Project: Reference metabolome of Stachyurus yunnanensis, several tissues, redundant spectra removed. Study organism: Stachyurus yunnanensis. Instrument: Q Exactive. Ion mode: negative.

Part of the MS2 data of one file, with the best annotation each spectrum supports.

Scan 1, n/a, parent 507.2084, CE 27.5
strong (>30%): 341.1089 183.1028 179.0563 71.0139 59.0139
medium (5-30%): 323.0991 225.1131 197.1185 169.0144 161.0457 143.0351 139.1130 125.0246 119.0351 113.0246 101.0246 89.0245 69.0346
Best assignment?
Ion formula C22H35O13-; adduct and structure open.
Fragment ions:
  59.0139 C2H3O2-
  69.0346 C4H5O-
  71.0139 C3H3O2-
  89.0245 C3H5O3-
  101.0246 C4H5O3-
  113.0246 C5H5O3-
  119.0351 C4H7O4-
  125.0246 C6H5O3-
  139.1130 C9H15O-
  143.0351 C6H7O4-
  161.0457 C6H9O5-
  169.0144 C7H5O5-
  179.0563 C6H11O6-
  183.1028 C10H15O3-
  197.1185 C11H17O3-
  225.1131 C12H17O4-
  323.0991 C12H19O10-
  341.1089 C12H21O11-

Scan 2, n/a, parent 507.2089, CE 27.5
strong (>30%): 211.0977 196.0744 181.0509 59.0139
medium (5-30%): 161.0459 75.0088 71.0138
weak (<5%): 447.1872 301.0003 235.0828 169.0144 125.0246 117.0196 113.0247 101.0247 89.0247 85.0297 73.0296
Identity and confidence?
Ion formula C22H35O13-; adduct and structure open.
Fragment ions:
  59.0139 C2H3O2-
  71.0138 C3H3O2-
  75.0088 C2H3O3-
  125.0246 C6H5O3-
  161.0459 C6H9O5-
  181.0509 C9H9O4-
  196.0744 C10H12O4-•
  211.0977 C11H15O4-

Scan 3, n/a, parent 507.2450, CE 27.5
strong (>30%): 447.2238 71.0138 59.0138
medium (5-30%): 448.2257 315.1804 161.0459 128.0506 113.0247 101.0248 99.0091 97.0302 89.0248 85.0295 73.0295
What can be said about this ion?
Likely formula C21H36O10 ([M+CH3COO]-, ion C23H39O12-).
Fragment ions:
  59.0138 C2H3O2-
  71.0138 C3H3O2-
  73.0295 C3H5O2-
  85.0295 C4H5O2-
  89.0248 C3H5O3-
  97.0302 C5H5O2-
  99.0091 C4H3O3-
  101.0248 C4H5O3-
  113.0247 C5H5O3-
  161.0459 C6H9O5-
  447.2238 C21H35O10- (C2H4O2 lost)

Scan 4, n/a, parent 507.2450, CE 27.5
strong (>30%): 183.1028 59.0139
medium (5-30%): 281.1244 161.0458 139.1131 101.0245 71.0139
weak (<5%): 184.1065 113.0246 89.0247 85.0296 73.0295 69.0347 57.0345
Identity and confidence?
Ion formula C23H39O12-; adduct and structure open.
Fragment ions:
  59.0139 C2H3O2-
  69.0347 C4H5O-
  71.0139 C3H3O2-
  101.0245 C4H5O3-
  139.1131 C9H15O-
  161.0458 C6H9O5-
  183.1028 C10H15O3-
  281.1244 C11H21O8-

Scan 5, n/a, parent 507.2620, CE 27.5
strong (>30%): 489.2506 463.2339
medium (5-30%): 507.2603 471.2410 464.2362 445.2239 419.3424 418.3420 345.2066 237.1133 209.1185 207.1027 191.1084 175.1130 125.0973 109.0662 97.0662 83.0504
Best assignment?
Likely formula C27H40O9 ([M-H]-, ion C27H39O9-).
Fragment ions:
  83.0504 C5H7O-
  97.0662 C6H9O-
  109.0662 C7H9O-
  125.0973 C8H13O-
  175.1130 C12H15O-
  191.1084 C12H15O2-
  207.1027 C12H15O3-
  209.1185 C12H17O3-
  237.1133 C13H17O4-
  345.2066 C21H29O4-
  445.2239 C25H33O7- (C2H6O2 lost)
  463.2339 C25H35O8- (C2H4O lost)
  471.2410 C27H35O7- (2 H2O lost)
  489.2506 C27H37O8- (H2O lost)
  507.2603 precursor

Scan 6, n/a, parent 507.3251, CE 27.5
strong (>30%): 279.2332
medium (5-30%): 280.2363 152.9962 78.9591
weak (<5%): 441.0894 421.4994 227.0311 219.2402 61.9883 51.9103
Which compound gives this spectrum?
Not annotated.

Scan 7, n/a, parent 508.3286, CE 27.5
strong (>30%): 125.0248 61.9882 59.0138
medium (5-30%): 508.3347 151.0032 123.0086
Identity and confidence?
Ion formula C28H46NO7-; adduct and structure open.
Fragment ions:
  59.0138 C2H3O2-
  125.0248 C6H5O3-
  508.3347 precursor

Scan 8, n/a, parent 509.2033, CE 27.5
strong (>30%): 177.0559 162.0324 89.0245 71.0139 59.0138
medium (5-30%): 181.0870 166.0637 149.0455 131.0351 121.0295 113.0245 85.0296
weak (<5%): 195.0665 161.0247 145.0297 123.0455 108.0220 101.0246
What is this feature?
Likely formula C25H34O11 ([M-H]-, ion C25H33O11-). Likely class: Lignan glycosides.
Fragment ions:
  59.0138 C2H3O2-
  71.0139 C3H3O2-
  85.0296 C4H5O2-
  89.0245 C3H5O3-
  101.0246 C4H5O3-
  113.0245 C5H5O3-
  121.0295 C7H5O2-
  131.0351 C5H7O4-
  149.0455 C5H9O5-
  162.0324 C9H6O3-•
  166.0637 C9H10O3-•
  177.0559 C10H9O3-
  181.0870 C10H13O3-

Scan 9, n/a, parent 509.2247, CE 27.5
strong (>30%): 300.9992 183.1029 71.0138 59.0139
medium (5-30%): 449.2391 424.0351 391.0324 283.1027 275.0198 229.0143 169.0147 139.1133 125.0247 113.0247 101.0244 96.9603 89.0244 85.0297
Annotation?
Ion formula C22H37O13-; adduct and structure open.
Fragment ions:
  59.0139 C2H3O2-
  71.0138 C3H3O2-
  85.0297 C4H5O2-
  89.0244 C3H5O3-
  101.0244 C4H5O3-
  113.0247 C5H5O3-
  125.0247 C6H5O3-
  139.1133 C9H15O-
  169.0147 C7H5O5-
  183.1029 C10H15O3-
  275.0198 C13H7O7-
  283.1027 C10H19O9-

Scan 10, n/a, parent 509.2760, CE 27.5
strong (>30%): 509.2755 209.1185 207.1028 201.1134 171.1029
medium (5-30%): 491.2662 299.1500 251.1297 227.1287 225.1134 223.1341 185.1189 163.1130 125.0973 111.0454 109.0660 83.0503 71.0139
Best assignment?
Likely formula C27H42O9 ([M-H]-, ion C27H41O9-).
Fragment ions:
  71.0139 C3H3O2-
  83.0503 C5H7O-
  109.0660 C7H9O-
  111.0454 C6H7O2-
  125.0973 C8H13O-
  163.1130 C11H15O-
  171.1029 C9H15O3-
  185.1189 C10H17O3-
  201.1134 C10H17O4-
  207.1028 C12H15O3-
  209.1185 C12H17O3-
  223.1341 C13H19O3-
  225.1134 C12H17O4-
  227.1287 C12H19O4-
  251.1297 C14H19O4-
  299.1500 C15H23O6-
  491.2662 C27H39O8- (H2O lost)
  509.2755 precursor

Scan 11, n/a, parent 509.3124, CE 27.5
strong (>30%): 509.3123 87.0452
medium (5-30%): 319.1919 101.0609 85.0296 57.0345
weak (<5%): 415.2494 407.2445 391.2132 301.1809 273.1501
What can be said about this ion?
Likely formula C28H46O8 ([M-H]-, ion C28H45O8-). Likely class: Steroids and steroid derivatives.
Fragment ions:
  57.0345 C3H5O-
  85.0296 C4H5O2-
  87.0452 C4H7O2-
  101.0609 C5H9O2-
  301.1809 C19H25O3-
  319.1919 C19H27O4-
  509.3123 precursor
Chance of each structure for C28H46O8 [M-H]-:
  CC(O)(C(O)CC(C)(O)C(C)(C)O)C1CCC2(O)C3=CC(=O)C4CC(O)CC(O)C4(C)C3CCC12C (in silico) (19%)
  25-Hydroxypanuosterone, CC(O)(C(O)CC(C)(O)C(C)(C)O)C1CCC2(O)C3=CC(=O)C4CC(O)C(O)CC4(C)C3CCC12C (13%)
  CC(CC(O)C(C)(O)C1CCC2(O)C3=CC(=O)C4CC(O)C(O)CC4(C)C3CCC12C)C(C)(O)CO (5%)
  not listed (63%)

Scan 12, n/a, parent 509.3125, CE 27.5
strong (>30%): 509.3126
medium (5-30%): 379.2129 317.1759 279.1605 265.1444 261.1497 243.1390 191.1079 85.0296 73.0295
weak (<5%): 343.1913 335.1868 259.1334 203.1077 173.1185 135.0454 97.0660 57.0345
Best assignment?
Ion formula probably C28H45O8-.
Fragment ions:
  57.0345 C3H5O-
  73.0295 C3H5O2-
  85.0296 C4H5O2-
  97.0660 C6H9O-
  135.0454 C8H7O2-
  173.1185 C9H17O3-
  191.1079 C12H15O2-
  203.1077 C13H15O2-
  243.1390 C16H19O2-
  259.1334 C16H19O3-
  261.1497 C16H21O3-
  265.1444 C15H21O4-
  279.1605 C16H23O4-
  317.1759 C19H25O4-
  335.1868 C19H27O5-
  379.2129 C21H31O6-
  509.3126 precursor
